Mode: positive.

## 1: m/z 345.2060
>15%:
79.055 [C6H7+] 81.071 [C6H9+] 91.055 [C7H7+] 93.070 [C7H9+] 95.086 [C7H11+] 105.070 [C8H9+] 107.086 [C8H11+] 109.065 [C7H9O+] 117.070 [C9H9+] 119.086 [C9H11+] 129.070 [C10H9+] 131.086 [C10H11+] 135.081 [C9H11O+] 143.086 [C11H11+] 147.080 [C10H11O+ (loss of C11H18O3)] 149.096 [C10H13O+ (loss of C11H16O3)] 295.169 [C20H23O2+ (loss of CH6O2)] 345.206 [precursor]
Annotation: The ion is C21H29O4+. It comes off at 9.8 min.

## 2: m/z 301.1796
>15%:
79.055 [C6H7+] 81.070 [C6H9+] 91.055 [C7H7+] 93.070 [C7H9+] 95.086 [C7H11+] 105.070 [C8H9+ (loss of C11H16O3)] 107.086 [C8H11+ (loss of C11H14O3)] 117.070 [C9H9+ (loss of C10H16O3)] 119.086 [C9H11+ (loss of C10H14O3)] 131.086 [C10H11+ (loss of C9H14O3)] 133.101 [C10H13+ (loss of C9H12O3)] 145.101 [C11H13+ (loss of C8H12O3)] 209.133 [C16H17+ (loss of C3H8O3)] 227.143 [C16H19O+ (loss of C3H6O2)] 241.159 [C17H21O+ (loss of C2H4O2)] 251.143 [C18H19O+ (loss of CH6O2)] 269.153 [C18H21O2+ (loss of CH4O)] 301.180 [precursor]
Annotation: The ion is C19H25O3+. It comes off at 9.9 min.

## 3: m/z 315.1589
>15%:
105.070 [C8H9+] 129.070 [C10H9+ (loss of C9H14O4)] 131.086 [C10H11+ (loss of C9H12O4)] 133.101 [C10H13+ (loss of C9H10O4)] 143.049 [C10H7O+ (loss of C9H16O3)] 149.096 [C10H13O+ (loss of C9H10O3)] 153.055 [C8H9O3+ (loss of C11H14O)] 157.065 [C11H9O+ (loss of C8H14O3)] 159.080 [C11H11O+ (loss of C8H12O3)] 171.080 [C12H11O+ (loss of C7H12O3)] 185.060 [C12H9O2+ (loss of C7H14O2)] 199.075 [C13H11O2+ (loss of C6H12O2)] 199.112 [C14H15O+ (loss of C5H8O3)] 213.127 [C15H17O+ (loss of C4H6O3)] 217.086 [C13H13O3+ (loss of C6H10O)] 241.122 [C16H17O2+ (loss of C3H6O2)] 259.096 [C15H15O4+ (loss of C4H8)] 315.158 [precursor]
Annotation: The ion is C19H23O4+. It comes off at 9.8 min.

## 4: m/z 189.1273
>15%:
156.093 [C12H12+•] 159.117 [C12H15+ (loss of CH2O)] 171.117 [C13H15+ (loss of H2O)] 189.127 [precursor]
<15%:
91.055 105.070 [C8H9+ (loss of C5H8O)] 117.070 119.049 119.086 [C9H11+ (loss of C4H6O)] 129.070 131.086 133.101 [C10H13+ (loss of C3H4O)] 141.070 143.086 [C11H11+ (loss of C2H6O)] 145.101 [C11H13+ (loss of C2H4O)] 147.080 [C10H11O+ (loss of C3H6)] 147.117 [C11H15+ (loss of C2H2O)] 174.104
Annotation: The ion is C13H17O+. It comes off at 9.8 min.

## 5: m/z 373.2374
>15%:
79.055 [C6H7+] 81.070 [C6H9+] 91.055 [C7H7+] 93.070 [C7H9+] 95.050 95.086 [C7H11+] 105.070 [C8H9+] 107.050 107.086 [C8H11+] 109.065 [C7H9O+] 117.070 [C9H9+] 119.086 [C9H11+] 129.070 [C10H9+] 131.086 [C10H11+] 133.101 [C10H13+] 135.081 [C9H11O+] 143.086 [C11H11+] 145.101 [C11H13+]
Annotation: Tentative: Prorenoate (C23H32O4, [M+H]+), CC12CCC(=O)C=C1C1CC1C1C2CCC2(C)C1CCC2(O)CCC(=O)O, or a close isomer. It comes off at 9.8 min.

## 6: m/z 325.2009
>15%:
79.055 [C6H7+] 81.070 [C6H9+] 93.070 [C7H9+] 95.086 [C7H11+] 105.070 [C8H9+] 107.050 [C7H7O+] 109.102 [C8H13+] 119.086 [C9H11+] 131.086 [C10H11+ (loss of C8H18O5)] 133.101 [C10H13+ (loss of C8H16O5)] 135.044 [C8H7O2+ (loss of C10H22O3)] 153.055 [C8H9O3+ (loss of C10H20O2)] 167.070 [C9H11O3+ (loss of C9H18O2)] 195.138 [C12H19O2+ (loss of C6H10O3)] 209.117 [C12H17O3+ (loss of C6H12O2)] 237.111 269.138 [C14H21O5+ (loss of C4H8)] 275.202
Annotation: The ion is C18H29O5+. It comes off at 9.8 min.

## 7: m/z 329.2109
>15%:
79.055 [C6H7+] 81.070 [C6H9+] 91.055 [C7H7+] 93.070 [C7H9+] 95.086 [C7H11+] 105.070 [C8H9+] 107.086 [C8H11+] 117.070 [C9H9+] 119.086 [C9H11+] 129.070 [C10H9+] 131.086 [C10H11+ (loss of C11H18O3)] 143.086 [C11H11+ (loss of C10H18O3)] 145.101 [C11H13+ (loss of C10H16O3)] 149.096 [C10H13O+ (loss of C11H16O2)] 169.101 [C13H13+ (loss of C8H16O3)] 213.127 [C15H17O+ (loss of C6H12O2)] 297.185 [C20H25O2+ (loss of CH4O)] 329.211 [precursor]
Annotation: The ion is C21H29O3+. It comes off at 9.9 min.

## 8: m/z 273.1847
>15%:
79.055 [C6H7+ (loss of C12H18O2)] 91.055 [C7H7+ (loss of C11H18O2)] 93.070 [C7H9+ (loss of C11H16O2)] 95.086 [C7H11+ (loss of C11H14O2)] 105.070 [C8H9+ (loss of C10H16O2)] 107.086 [C8H11+ (loss of C10H14O2)] 117.070 [C9H9+ (loss of C9H16O2)] 119.086 [C9H11+ (loss of C9H14O2)] 129.070 [C10H9+ (loss of C8H16O2)] 131.086 [C10H11+ (loss of C8H14O2)] 133.101 [C10H13+ (loss of C8H12O2)] 143.086 [C11H11+ (loss of C7H14O2)] 145.101 [C11H13+ (loss of C7H12O2)] 157.101 [C12H13+ (loss of C6H12O2)] 159.117 [C12H15+ (loss of C6H10O2)] 171.117 [C13H15+ (loss of C5H10O2)] 213.164 [C16H21+ (loss of C2H4O2)] 273.185 [precursor]
Annotation: The ion is C18H25O2+. It comes off at 9.8 min.

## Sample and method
Source given for the study: environmental samples
Mass spectrometer: Q Exactive
Extract: PPL solid-phase extraction
Method: positive mode
Material: seawater dissolved organic matter
Dataset: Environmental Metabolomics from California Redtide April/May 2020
